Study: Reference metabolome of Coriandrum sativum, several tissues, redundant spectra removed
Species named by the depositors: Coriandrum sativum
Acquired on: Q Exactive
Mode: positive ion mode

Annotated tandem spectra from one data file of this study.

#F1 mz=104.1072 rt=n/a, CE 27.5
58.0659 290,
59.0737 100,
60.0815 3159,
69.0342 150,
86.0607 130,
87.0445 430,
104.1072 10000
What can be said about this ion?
Assigned ions: 60.0815 C3H10N+, 58.0659 C3H8N+. [M]+ of C5H14NO: Choline, C[N+](C)(C)CCO. Class: Organonitrogen compounds. Estimated probability 0.92.
Chance of each structure for C5H14NO [M]+: Choline, C[N+](C)(C)CCO (92%); none of these (8%)

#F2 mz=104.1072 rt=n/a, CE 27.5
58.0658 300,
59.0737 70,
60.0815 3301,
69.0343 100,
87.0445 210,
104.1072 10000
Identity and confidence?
Fragments: 60.0815 C3H10N+, 58.0658 C3H8N+. [M]+ of C5H14NO: Choline, C[N+](C)(C)CCO. Class: Organonitrogen compounds. Estimated probability 0.93.
Chance of each structure for C5H14NO [M]+: Choline, C[N+](C)(C)CCO (93%); none of these (7%)

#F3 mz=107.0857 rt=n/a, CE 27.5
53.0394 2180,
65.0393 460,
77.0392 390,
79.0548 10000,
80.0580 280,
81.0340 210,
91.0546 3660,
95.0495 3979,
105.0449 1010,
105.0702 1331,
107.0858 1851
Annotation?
Peaks explained: 91.0546 C7H7+, 79.0548 C6H7+, 65.0393 C5H5+, 53.0394 C4H5+. Ion formula C8H11+; adduct and structure open. Estimated probability 0.99.
Chance of each structure: O-Xylene, Cc1ccccc1C as [M+H]+ (22%); 5,6-dimethylcyclohexa-2,4-dien-1-ol, CC1=CC=CC(O)C1C as [M+H-H2O]+ (8%); Cc1cccc(C)c1 as [M+H]+ (6%); 2,5-dimethylcyclohexa-2,4-dien-1-ol, CC1=CC=C(C)C(O)C1 as [M+H-H2O]+ (6%); P-Xylene, Cc1ccc(C)cc1 as [M+H]+ (4%); none of these (54%)

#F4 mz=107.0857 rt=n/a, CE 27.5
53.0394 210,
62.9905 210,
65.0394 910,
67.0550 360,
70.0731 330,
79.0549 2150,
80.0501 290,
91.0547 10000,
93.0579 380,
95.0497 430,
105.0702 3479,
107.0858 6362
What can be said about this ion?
Fragments: 91.0547 C7H7+, 79.0549 C6H7+. Ion formula C8H11+; adduct and structure open. Estimated probability 1.00.
Chance of each structure for C8H12O [M+H-H2O]+: 2,5-dimethylcyclohexa-2,4-dien-1-ol, CC1=CC=C(C)C(O)C1 (7%); 1,5-dimethylcyclohexa-2,4-dien-1-ol, CC1=CC=CC(C)(O)C1 (6%); 1,4-dimethylcyclohexa-2,4-dien-1-ol, CC1=CCC(C)(O)C=C1 (5%); none of these (82%)

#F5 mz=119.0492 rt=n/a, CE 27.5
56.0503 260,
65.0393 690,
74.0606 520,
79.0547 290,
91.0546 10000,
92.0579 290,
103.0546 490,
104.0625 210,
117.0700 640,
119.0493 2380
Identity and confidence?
Fragments: 91.0546 C7H7+, 65.0393 C5H5+. Ion formula C8H7O+; adduct and structure open. Estimated probability 0.99.
Chance of each structure for C8H8O2 [M+H-H2O]+: Phenylacetic acid, O=C(O)Cc1ccccc1 (30%); none of these (70%)

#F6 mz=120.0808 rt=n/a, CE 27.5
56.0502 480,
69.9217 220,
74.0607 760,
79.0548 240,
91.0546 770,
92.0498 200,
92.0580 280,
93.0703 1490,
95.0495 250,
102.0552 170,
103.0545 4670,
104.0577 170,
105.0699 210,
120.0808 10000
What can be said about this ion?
Assigned ions: 103.0545 C8H7+, 93.0703 C7H9+. Ion formula C8H10N+; adduct and structure open. Estimated probability 1.00.

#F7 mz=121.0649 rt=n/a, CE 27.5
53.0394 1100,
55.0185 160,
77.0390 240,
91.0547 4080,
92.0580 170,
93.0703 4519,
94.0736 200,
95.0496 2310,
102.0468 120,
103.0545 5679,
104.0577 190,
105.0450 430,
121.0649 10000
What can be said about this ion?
Fragment formulas: 103.0545 C8H7+, 93.0703 C7H9+, 91.0547 C7H7+. Ion formula C8H9O+; adduct and structure open. Estimated probability 1.00.

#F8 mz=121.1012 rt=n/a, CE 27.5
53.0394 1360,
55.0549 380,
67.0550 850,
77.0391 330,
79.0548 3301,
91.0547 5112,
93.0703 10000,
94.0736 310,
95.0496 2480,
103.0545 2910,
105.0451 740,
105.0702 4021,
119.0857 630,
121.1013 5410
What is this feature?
Fragments: 93.0703 C7H9+, 91.0547 C7H7+. Ion formula C9H13+; adduct and structure open. Estimated probability 1.00.
Chance of each structure for C9H14O [M+H-H2O]+: 2-methylocta-3,5,7-trien-2-ol, C=CC=CC=CC(C)(C)O (13%); nona-3,5,7-trien-2-ol, CC=CC=CC=CC(C)O (9%); 2,6-dimethylhept-5-en-3-yn-2-ol, CC(C)=CC#CC(C)(C)O (4%); none of these (74%)

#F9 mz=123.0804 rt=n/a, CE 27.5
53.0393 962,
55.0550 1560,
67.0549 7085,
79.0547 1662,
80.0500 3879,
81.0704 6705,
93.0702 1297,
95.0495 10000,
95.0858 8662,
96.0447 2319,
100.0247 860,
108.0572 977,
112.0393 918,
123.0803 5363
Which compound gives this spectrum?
Fragments: 95.0858 C7H11+, 95.0495 C6H7O+, 81.0704 C6H9+, 79.0547 C6H7+, 67.0549 C5H7+, 55.0550 C4H7+. C8H11O+; most likely C8H10O as [M+H]+. No structure assigned. Estimated probability 0.84.
Chance of each structure for C8H10O [M+H]+: 4-Ethylphenol, CCc1ccc(O)cc1 (6%); 2-Phenylethanol, OCCc1ccccc1 (3%); 2-Ethylphenol, CCc1ccccc1O (3%); none of these (88%)

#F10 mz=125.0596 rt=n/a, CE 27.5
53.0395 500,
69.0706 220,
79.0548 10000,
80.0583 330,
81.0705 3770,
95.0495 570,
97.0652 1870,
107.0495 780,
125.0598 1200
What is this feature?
Ion formula C7H9O2+; adduct and structure open. Estimated probability 0.99.

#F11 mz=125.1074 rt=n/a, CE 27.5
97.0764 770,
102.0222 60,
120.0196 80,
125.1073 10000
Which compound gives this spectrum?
Ion formula C7H13N2+; adduct and structure open. Estimated probability 0.99.

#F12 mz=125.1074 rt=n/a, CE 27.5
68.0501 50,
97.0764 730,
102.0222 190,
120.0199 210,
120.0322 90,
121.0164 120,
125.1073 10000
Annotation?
Assigned ions: 97.0764 C5H9N2+, 68.0501 C4H6N+. Ion formula C7H13N2+; adduct and structure open. Estimated probability 0.99.

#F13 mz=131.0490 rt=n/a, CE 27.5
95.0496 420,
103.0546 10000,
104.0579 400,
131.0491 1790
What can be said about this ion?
Ion formula C9H7O+; adduct and structure open. Estimated probability 1.00.

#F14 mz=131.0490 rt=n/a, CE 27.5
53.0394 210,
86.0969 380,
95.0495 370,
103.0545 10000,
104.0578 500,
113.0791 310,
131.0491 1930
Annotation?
Ion formula C9H7O+; adduct and structure open. Estimated probability 1.00.
Chance of each structure for C9H8O2 [M+H-H2O]+: Cinnamic acid, O=C(O)C=Cc1ccccc1 (30%); none of these (70%)

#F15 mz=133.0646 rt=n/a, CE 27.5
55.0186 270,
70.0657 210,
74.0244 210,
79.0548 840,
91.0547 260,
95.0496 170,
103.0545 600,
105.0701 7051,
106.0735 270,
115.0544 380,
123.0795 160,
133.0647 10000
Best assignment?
Peaks explained: 115.0544 C9H7+, 105.0701 C8H9+, 103.0545 C8H7+, 79.0548 C6H7+. C9H9O+; most likely C9H8O as [M+H]+. No structure assigned. Estimated probability 0.71.
Chance of each structure for C9H8O [M+H]+: 6-methyl-1-benzofuran, Cc1ccc2ccoc2c1 (4%); 4-Methylbenzofuran, Cc1cccc2occc12 (3%); 5-methyl-1-benzofuran, Cc1ccc2occc2c1 (3%); none of these (90%)

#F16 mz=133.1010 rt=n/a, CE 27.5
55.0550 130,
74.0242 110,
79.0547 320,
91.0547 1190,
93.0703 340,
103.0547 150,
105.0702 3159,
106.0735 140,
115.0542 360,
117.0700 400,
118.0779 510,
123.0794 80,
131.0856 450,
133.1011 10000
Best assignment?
Assigned ions: 117.0700 C9H9+, 105.0702 C8H9+, 91.0547 C7H7+. Ion formula C10H13+; adduct and structure open. Class: Benzene and substituted derivatives. Estimated probability 1.00.

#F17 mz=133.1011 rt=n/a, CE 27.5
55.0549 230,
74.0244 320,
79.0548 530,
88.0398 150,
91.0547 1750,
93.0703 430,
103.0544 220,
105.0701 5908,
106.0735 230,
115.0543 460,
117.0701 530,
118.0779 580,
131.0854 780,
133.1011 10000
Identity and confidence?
Fragment formulas: 105.0701 C8H9+, 91.0547 C7H7+. Ion formula C10H13+; adduct and structure open. Class: Benzene and substituted derivatives. Estimated probability 1.00.

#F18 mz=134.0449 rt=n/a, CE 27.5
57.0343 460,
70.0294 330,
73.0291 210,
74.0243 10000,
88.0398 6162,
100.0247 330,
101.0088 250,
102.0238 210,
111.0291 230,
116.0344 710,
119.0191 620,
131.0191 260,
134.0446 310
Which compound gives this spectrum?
Main product ions: 88.0398 C3H6NO2+, 74.0243 C2H4NO2+. [M+H]+ of C4H7NO4: Aspartic acid, NC(CC(=O)O)C(=O)O. Class: Carboxylic acids and derivatives. Estimated probability 0.95.
Chance of each structure for C4H7NO4 [M+H]+: Aspartic acid, NC(CC(=O)O)C(=O)O (95%); none of these (5%)

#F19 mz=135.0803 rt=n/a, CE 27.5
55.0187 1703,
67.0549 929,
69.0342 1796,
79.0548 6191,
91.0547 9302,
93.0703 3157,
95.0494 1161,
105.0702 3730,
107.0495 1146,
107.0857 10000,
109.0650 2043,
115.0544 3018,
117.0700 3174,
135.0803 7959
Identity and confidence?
Fragments: 107.0857 C8H11+, 91.0547 C7H7+. Ion formula C9H11O+; adduct and structure open. Estimated probability 1.00.

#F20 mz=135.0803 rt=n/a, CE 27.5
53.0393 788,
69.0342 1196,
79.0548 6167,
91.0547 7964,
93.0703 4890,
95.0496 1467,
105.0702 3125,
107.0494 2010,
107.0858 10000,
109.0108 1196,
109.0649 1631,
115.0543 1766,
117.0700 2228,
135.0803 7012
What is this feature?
Assigned ions: 107.0858 C8H11+, 93.0703 C7H9+, 91.0547 C7H7+, 79.0548 C6H7+. Ion formula C9H11O+; adduct and structure open. Estimated probability 1.00.
